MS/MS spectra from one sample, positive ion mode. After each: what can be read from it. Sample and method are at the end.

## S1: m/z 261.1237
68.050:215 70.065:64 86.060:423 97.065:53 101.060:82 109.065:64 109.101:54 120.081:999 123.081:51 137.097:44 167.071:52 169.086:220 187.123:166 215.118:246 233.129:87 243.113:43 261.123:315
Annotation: Ion formula C14H17N2O3+; adduct and structure open. Class: Carboxylic acids and derivatives. Confidence 1.00. Retention time: 2.2 min.
Peak assignments: m/z 261.123 C14H17N2O3+ precursor; m/z 243.113 C14H15N2O2+ (loss of H2O); m/z 233.129 C13H17N2O2+ (loss of CO); m/z 215.118 C13H15N2O+ (loss of CH2O2); m/z 187.123 C12H15N2+ (loss of C2H2O3); m/z 169.086 C9H13O3+ (loss of C5H4N2); m/z 167.071 C9H11O3+ (loss of C5H6N2); m/z 137.097 C9H13O+; m/z 120.081 C8H10N+; m/z 109.101 C8H13+; m/z 109.065 C7H9O+; m/z 101.060 C5H9O2+; m/z 97.065 C6H9O+; m/z 86.060 C4H8NO+; m/z 70.065 C4H8N+; m/z 68.050 C4H6N+

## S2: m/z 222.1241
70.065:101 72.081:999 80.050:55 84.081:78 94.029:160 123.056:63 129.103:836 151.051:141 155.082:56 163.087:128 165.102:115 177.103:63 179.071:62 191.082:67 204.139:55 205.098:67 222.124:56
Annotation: Ion C11H16N3O2+, likely [M+H]+ of C11H15N3O2; structure open. Class: Carboxylic acids and derivatives. Confidence 0.79. Retention time: 2.2 min.
Peak assignments: m/z 222.124 C11H16N3O2+ precursor; m/z 205.098 C11H13N2O2+ (loss of NH3); m/z 191.082 C10H11N2O2+ (loss of CH5N); m/z 177.103 C10H13N2O+ (loss of CH3NO); m/z 165.102 C9H13N2O+ (loss of C2H3NO); m/z 163.087 C9H11N2O+ (loss of C2H5NO); m/z 155.082 C7H11N2O2+ (loss of C4H5N); m/z 151.051 C7H7N2O2+ (loss of C4H9N); m/z 129.103 C6H13N2O+ (loss of C5H3NO); m/z 123.056 C6H7N2O+ (loss of C5H9NO); m/z 94.029 C5H4NO+; m/z 84.081 C5H10N+; m/z 80.050 C5H6N+; m/z 72.081 C4H10N+; m/z 70.065 C4H8N+

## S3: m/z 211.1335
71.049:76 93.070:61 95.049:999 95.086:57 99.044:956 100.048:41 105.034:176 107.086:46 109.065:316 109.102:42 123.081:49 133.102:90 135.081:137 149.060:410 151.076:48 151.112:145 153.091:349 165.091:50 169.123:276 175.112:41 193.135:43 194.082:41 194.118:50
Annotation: Ion formula C12H19O3+; adduct and structure open. Confidence 1.00. Retention time: 2.2 min.
Peak assignments: m/z 175.112 C12H15O+ (loss of 2 H2O); m/z 169.123 C10H17O2+ (loss of C2H2O); m/z 165.091 C10H13O2+ (loss of C2H6O); m/z 153.091 C9H13O2+ (loss of C3H6O); m/z 151.112 C10H15O+ (loss of C2H4O2); m/z 151.076 C9H11O2+ (loss of C3H8O); m/z 149.060 C9H9O2+ (loss of C3H10O); m/z 135.081 C9H11O+ (loss of C3H8O2); m/z 133.102 C10H13+ (loss of C2H6O3); m/z 109.102 C8H13+; m/z 109.065 C7H9O+; m/z 107.086 C8H11+; m/z 105.034 C7H5O+; m/z 99.044 C5H7O2+; m/z 95.086 C7H11+; m/z 95.049 C6H7O+; m/z 93.070 C7H9+; m/z 71.049 C4H7O+

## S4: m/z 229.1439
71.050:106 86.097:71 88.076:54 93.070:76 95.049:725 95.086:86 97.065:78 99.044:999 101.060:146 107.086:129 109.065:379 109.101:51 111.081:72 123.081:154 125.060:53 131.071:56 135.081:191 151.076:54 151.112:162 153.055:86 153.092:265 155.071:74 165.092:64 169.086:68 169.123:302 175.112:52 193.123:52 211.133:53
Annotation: Ion C12H21O4+, likely [M+H]+ of C12H20O4; structure open. Confidence 0.94. Retention time: 2.3 min.
Peak assignments: m/z 211.133 C12H19O3+ (loss of H2O); m/z 193.123 C12H17O2+ (loss of 2 H2O); m/z 175.112 C12H15O+ (loss of 3 H2O); m/z 169.123 C10H17O2+ (loss of C2H4O2); m/z 169.086 C9H13O3+ (loss of C3H8O); m/z 165.092 C10H13O2+ (loss of C2H8O2); m/z 155.071 C8H11O3+ (loss of C4H10O); m/z 153.092 C9H13O2+ (loss of C3H8O2); m/z 151.112 C10H15O+ (loss of C2H6O3); m/z 151.076 C9H11O2+ (loss of C3H10O2); m/z 135.081 C9H11O+ (loss of C3H10O3); m/z 131.071 C6H11O3+ (loss of C6H10O); m/z 125.060 C7H9O2+; m/z 111.081 C7H11O+; m/z 109.101 C8H13+; m/z 109.065 C7H9O+; m/z 107.086 C8H11+; m/z 101.060 C5H9O2+; m/z 99.044 C5H7O2+; m/z 97.065 C6H9O+; m/z 95.086 C7H11+; m/z 95.049 C6H7O+; m/z 93.070 C7H9+; m/z 71.050 C4H7O+

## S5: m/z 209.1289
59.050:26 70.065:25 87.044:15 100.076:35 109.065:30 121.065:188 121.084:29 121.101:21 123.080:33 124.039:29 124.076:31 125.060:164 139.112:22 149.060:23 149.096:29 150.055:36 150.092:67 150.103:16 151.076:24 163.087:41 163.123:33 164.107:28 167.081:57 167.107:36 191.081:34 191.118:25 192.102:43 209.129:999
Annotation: Ion formula C11H17N2O2+; adduct and structure open. Confidence 0.99. Retention time: 2.2 min.
Peak assignments: m/z 209.129 C11H17N2O2+ precursor; m/z 192.102 C11H14NO2+ (loss of NH3); m/z 191.118 C11H15N2O+ (loss of H2O); m/z 167.107 C10H15O2+ (loss of CH2N2); m/z 167.081 C8H11N2O2+ (loss of C3H6); m/z 164.107 C10H14NO+ (loss of CH3NO); m/z 163.123 C10H15N2+ (loss of CH2O2); m/z 163.087 C9H11N2O+ (loss of C2H6O); m/z 151.076 C9H11O2+ (loss of C2H6N2); m/z 150.092 C9H12NO+ (loss of C2H5NO); m/z 150.055 C8H8NO2+ (loss of C3H9N); m/z 149.096 C10H13O+ (loss of CH4N2O); m/z 149.060 C9H9O2+ (loss of C2H8N2); m/z 139.112 C9H15O+ (loss of C2H2N2O); m/z 125.060 C7H9O2+ (loss of C4H8N2); m/z 124.076 C7H10NO+ (loss of C4H7NO); m/z 124.039 C6H6NO2+ (loss of C5H11N); m/z 121.101 C9H13+ (loss of C2H4N2O2); m/z 121.065 C8H9O+ (loss of C3H8N2O); m/z 109.065 C7H9O+; m/z 100.076 C5H10NO+; m/z 87.044 C4H7O2+; m/z 70.065 C4H8N+; m/z 59.050 C3H7O+

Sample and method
Source: Homo sapiens
Acquired on: Q Exactive
Study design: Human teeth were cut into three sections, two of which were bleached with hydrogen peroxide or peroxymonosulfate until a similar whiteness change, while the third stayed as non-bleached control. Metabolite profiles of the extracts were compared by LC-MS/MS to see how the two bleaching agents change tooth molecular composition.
Material: tooth crown (enamel and dentin)
Method: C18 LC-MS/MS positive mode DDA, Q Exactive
Treatment: peroxymonosulfate bleaching
Project: phase 3 300 human teeth samples
